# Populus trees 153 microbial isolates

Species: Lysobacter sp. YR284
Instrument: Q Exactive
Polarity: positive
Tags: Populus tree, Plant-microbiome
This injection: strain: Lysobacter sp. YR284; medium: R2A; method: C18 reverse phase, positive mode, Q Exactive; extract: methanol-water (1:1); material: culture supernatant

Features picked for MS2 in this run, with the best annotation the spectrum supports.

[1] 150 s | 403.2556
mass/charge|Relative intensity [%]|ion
254.150|100|C12H20N3O3+
245.186|92|C12H25N2O3+
226.155|27|C11H20N3O2+
258.110|24|C12H18O6+•
141.066|23|C6H9N2O2+
159.077|20|C6H11N2O3+
131.082|18|C5H11N2O2+
159.092|13|C10H11N2+
120.081|12|C8H10N+
188.071|12|C11H10NO2+
Interpretation: Ion C18H35N4O6+, likely [M+H]+ of C18H34N4O6; structure open. Likely class: Polypeptides.

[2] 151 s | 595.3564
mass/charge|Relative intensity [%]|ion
251.151|100|C12H19N4O2+
223.156|58|C11H19N4O+
110.071|45|C5H8N3+
347.183|44|C16H23N6O3+
464.262|29|C21H34N7O5+
595.357|23|precursor
365.194|20|C16H25N6O4+
436.267|15|C20H34N7O4+
228.135|11|C10H18N3O3+
214.119|8|C9H16N3O3+
Interpretation: Ion C27H47N8O7+, likely [M+H]+ of C27H46N8O7; structure open.

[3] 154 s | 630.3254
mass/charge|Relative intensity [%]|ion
300.171|100|C17H22N3O2+
101.071|60|C4H9N2O+
272.176|42|C16H22N3O+
313.151|41|C13H21N4O5+
141.102|35|C7H13N2O+
203.103|26|C8H15N2O4+
106.050|25|C3H8NO3+
428.230|20|
315.146|20|C16H19N4O3+
187.087|19|C11H11N2O+
Interpretation: Ion C30H44N7O8+, likely [M+H]+ of C30H43N7O8; structure open. Likely class: Polypeptides.

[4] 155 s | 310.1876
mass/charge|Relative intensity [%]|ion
310.188|100|precursor
207.150|75|C12H19N2O+
251.139|48|C13H19N2O3+ loss of CH5N3
266.198|37|C13H24N5O+ loss of CO2
120.081|25|C8H10N+
143.118|14|C7H15N2O+
249.172|12|C13H21N4O+ loss of CH3NO2
293.162|11|C14H21N4O3+ loss of NH3
136.076|10|C8H10NO+
137.071|9|C7H9N2O+
Interpretation: Ion C14H24N5O3+, likely [M+H]+ of C14H23N5O3; structure open.

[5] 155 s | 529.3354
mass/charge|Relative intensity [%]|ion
299.172|100|C13H23N4O4+
228.135|80|C10H18N3O3+
214.119|71|C9H16N3O3+
384.261|62|C18H34N5O4+
327.203|61|C15H27N4O4+
313.187|59|C14H25N4O4+
185.129|48|C9H17N2O2+
120.081|43|C8H10N+
157.134|42|C8H17N2O+
129.102|41|C6H13N2O+
Interpretation: Ion C24H45N6O7+, likely [M+H]+ of C24H44N6O7; structure open.

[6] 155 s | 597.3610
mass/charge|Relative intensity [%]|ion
229.155|100|C11H21N2O3+
369.214|86|C17H29N4O5+
351.203|41|C17H27N4O4+
330.203|40|C15H28N3O5+
298.176|24|C14H24N3O4+
250.155|24|C13H20N3O2+
341.219|24|C16H29N4O4+
169.097|23|C8H13N2O2+
268.166|21|C13H22N3O3+
597.362|19|precursor
Interpretation: Ion C28H49N6O8+, likely [M+H]+ of C28H48N6O8; structure open. Likely class: Polypeptides.

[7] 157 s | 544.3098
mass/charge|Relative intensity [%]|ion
228.135|100|C10H18N3O3+
341.219|83|
200.140|78|C9H18N3O2+
147.077|46|C5H11N2O3+
317.183|41|C13H25N4O5+
171.113|22|C8H15N2O2+
284.198|21|C14H26N3O3+
185.129|19|C9H17N2O2+
323.208|17|C16H27N4O3+
204.098|17|C7H14N3O4+
Interpretation: Ion C23H42N7O8+, likely [M+H]+ of C23H41N7O8; structure open.

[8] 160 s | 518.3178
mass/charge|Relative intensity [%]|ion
103.039|100|C4H7O3+
133.086|76|C6H13O3+
177.112|24|C8H17O4+
147.065|13|C6H11O4+
136.076|12|
120.081|12|
245.129|11|
131.070|11|C6H11O3+
201.124|10|
500.229|10|
Interpretation: Ion C22H48NO12+, likely [M+NH4]+ of C22H44O12; structure open.
Structure candidates for C22H44O12 [M+NH4]+, most likely first: CCOC(=O)COCCOCCOCCOCCOCCOCCOCCOCCOCCO (in silico): 0.12 | not listed: 0.88
